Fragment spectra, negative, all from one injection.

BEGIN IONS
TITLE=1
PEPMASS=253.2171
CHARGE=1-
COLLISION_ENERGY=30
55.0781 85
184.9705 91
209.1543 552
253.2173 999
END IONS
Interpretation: Composition C16H29O2-; not identified further. May be an in-source fragment. Retention 13.9 min.
Assigned peaks: 209.1543 C13H21O2- (loss of C3H8) | 253.2173 C16H29O2- precursor

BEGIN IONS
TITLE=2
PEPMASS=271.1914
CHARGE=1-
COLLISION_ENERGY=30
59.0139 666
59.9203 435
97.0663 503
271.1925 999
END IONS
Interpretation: Composition C15H27O4-; not identified further. Retention 13.9 min.
Assigned peaks: 59.0139 C2H3O2- | 97.0663 C6H9O- | 271.1925 C15H27O4- precursor

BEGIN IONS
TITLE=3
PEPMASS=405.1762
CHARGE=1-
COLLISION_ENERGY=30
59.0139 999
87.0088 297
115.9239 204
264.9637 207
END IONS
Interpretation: Composition C18H29O10-; not identified further. Retention 13.9 min.
Assigned peaks: 59.0139 C2H3O2- | 87.0088 C3H3O3-

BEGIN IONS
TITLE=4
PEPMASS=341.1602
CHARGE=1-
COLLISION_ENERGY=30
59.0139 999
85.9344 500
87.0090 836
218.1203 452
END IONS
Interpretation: Composition C17H25O7-; not identified further. Retention 13.9 min.
Assigned peaks: 59.0139 C2H3O2- | 87.0090 C3H3O3-

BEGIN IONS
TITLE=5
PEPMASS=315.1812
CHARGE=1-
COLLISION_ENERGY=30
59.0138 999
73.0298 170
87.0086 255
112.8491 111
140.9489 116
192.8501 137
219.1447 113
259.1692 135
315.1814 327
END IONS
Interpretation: Composition C16H27O6-; not identified further. Retention 13.9 min.
Assigned peaks: 59.0138 C2H3O2- | 73.0298 C3H5O2- | 87.0086 C3H3O3- | 315.1814 C16H27O6- precursor

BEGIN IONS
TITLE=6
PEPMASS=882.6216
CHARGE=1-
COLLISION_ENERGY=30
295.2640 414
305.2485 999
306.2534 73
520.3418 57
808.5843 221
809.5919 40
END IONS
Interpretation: phosphatidylcholine; PC 19:1_20:3; C47H86NO8P; [M+CH3COO]-. Chain lengths come from the fragments; sn-positions and double-bond positions are open. Retention 13.9 min.
Assigned peaks: 295.2640 C19H35O2- | 305.2485 C20H33O2- | 520.3418 C26H51NO7P- | 808.5843 C46H83NO8P- (loss of C3H6O2)

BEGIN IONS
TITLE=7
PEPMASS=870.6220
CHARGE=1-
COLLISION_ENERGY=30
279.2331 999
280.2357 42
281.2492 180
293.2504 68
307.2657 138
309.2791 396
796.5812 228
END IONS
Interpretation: [M+CH3COO]- of PC 38:3, C46H86NO8P. Retention 13.9 min.
Assigned peaks: 279.2331 C18H31O2- | 281.2492 C18H33O2- | 309.2791 C20H37O2-

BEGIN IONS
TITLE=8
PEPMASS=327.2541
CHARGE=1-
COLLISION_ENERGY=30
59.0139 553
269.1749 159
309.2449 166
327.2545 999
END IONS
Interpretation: Composition C19H35O4-; not identified further. Retention 13.9 min.
Assigned peaks: 59.0139 C2H3O2- | 269.1749 C15H25O4- (loss of C4H10) | 327.2545 C19H35O4- precursor

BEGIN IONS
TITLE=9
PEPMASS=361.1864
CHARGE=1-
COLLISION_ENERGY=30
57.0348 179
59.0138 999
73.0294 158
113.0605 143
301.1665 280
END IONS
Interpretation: Composition C17H29O8-; not identified further. Retention 13.9 min.
Assigned peaks: 57.0348 C3H5O- | 59.0138 C2H3O2- | 73.0294 C3H5O2- | 113.0605 C6H9O2- | 301.1665 C15H25O6- (loss of C2H4O2)

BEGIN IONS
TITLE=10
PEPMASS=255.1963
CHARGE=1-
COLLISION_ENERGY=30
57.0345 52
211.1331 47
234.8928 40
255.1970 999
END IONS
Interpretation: Composition C15H27O3-; not identified further. Retention 13.9 min.
Assigned peaks: 57.0345 C3H5O- | 211.1331 C12H19O3- (loss of C3H8) | 255.1970 C15H27O3- precursor

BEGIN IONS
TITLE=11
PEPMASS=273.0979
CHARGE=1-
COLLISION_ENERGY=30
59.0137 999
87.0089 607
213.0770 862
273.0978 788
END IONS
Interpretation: Composition C12H17O7-; not identified further. Retention 13.9 min.
Assigned peaks: 59.0137 C2H3O2- | 87.0089 C3H3O3- | 213.0770 C10H13O5- (loss of C2H4O2) | 273.0978 C12H17O7- precursor

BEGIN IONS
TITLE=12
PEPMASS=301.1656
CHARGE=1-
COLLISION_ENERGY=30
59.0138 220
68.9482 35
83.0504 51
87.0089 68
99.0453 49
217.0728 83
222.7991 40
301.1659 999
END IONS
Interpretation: Composition C15H25O6-; not identified further. Retention 13.9 min.
Assigned peaks: 59.0138 C2H3O2- | 83.0504 C5H7O- | 87.0089 C3H3O3- | 99.0453 C5H7O2- | 301.1659 C15H25O6- precursor

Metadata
Instrument: Thermo Orbitrap ID-X Tribrid
Study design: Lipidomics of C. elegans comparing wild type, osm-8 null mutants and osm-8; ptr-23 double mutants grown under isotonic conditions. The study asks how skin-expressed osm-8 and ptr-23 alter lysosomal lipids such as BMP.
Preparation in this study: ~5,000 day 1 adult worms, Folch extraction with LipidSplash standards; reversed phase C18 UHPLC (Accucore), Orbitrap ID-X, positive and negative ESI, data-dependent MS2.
Run type: pooled QC
Method: negative mode lipidomics, C18
Run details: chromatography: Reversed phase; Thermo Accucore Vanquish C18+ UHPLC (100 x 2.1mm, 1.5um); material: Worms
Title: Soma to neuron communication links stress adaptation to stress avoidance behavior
